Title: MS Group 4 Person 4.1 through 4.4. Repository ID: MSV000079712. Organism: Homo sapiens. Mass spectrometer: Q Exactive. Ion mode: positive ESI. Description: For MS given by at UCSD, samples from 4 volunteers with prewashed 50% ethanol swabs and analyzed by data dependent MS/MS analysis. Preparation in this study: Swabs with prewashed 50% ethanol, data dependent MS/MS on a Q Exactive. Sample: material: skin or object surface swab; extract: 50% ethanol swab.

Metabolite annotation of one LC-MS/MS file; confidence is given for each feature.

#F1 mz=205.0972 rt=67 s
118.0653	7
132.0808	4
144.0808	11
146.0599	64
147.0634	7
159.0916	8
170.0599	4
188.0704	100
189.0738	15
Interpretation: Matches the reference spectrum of Tryptophan. Formula C11H12N2O2, ion [M+H]+, structure NC(Cc1c[nH]c2ccccc12)C(=O)O. Alternative with the same formula: O=C(O)CNCc1c[nH]c2ccccc12. Class: Indoles and derivatives.
Annotated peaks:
  m/z 118.0653 C8H8N+ loss of C3H5NO2
  m/z 132.0808 C9H10N+ loss of C2H3NO2
  m/z 144.0808 C10H10N+ loss of CH3NO2
  m/z 146.0599 C9H8NO+ loss of C2H5NO
  m/z 159.0916 C10H11N2+ loss of CH2O2
  m/z 170.0599 C11H8NO+ loss of H2O + NH3
  m/z 188.0704 C11H10NO2+ loss of NH3

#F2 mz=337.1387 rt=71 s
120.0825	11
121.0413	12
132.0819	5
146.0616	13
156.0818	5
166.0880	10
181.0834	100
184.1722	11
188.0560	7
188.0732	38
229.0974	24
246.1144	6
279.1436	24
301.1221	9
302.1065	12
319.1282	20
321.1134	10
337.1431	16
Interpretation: Unknown.

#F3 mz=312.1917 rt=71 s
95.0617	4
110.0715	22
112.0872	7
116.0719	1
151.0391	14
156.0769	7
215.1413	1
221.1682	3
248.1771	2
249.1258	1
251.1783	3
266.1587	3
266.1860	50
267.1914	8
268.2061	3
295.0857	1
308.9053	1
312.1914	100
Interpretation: Ion C15H26N3O4+, likely [M+H]+ of C15H25N3O4; structure open. Likely class: Carboxylic acids and derivatives. (p = 0.95).
Structure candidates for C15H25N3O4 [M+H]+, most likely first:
  O=C(CCCCCCCCO)NC(Cc1cnc[nH]1)C(=O)O (in silico), p=9%
  CCCCCC1OC(O)CC1n1cnc(CC(N)C(=O)O)c1, p=9%
  CC(O)CCCCCCC(=O)NC(Cc1cnc[nH]1)C(=O)O (in silico), p=3%
  other, p=79%
Annotated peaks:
  m/z 110.0715 C5H8N3+
  m/z 112.0872 C5H10N3+
  m/z 151.0391 C8H7O3+
  m/z 156.0769 C6H10N3O2+
  m/z 266.1860 C14H24N3O2+ loss of CH2O2
  m/z 312.1914 C15H26N3O4+ precursor
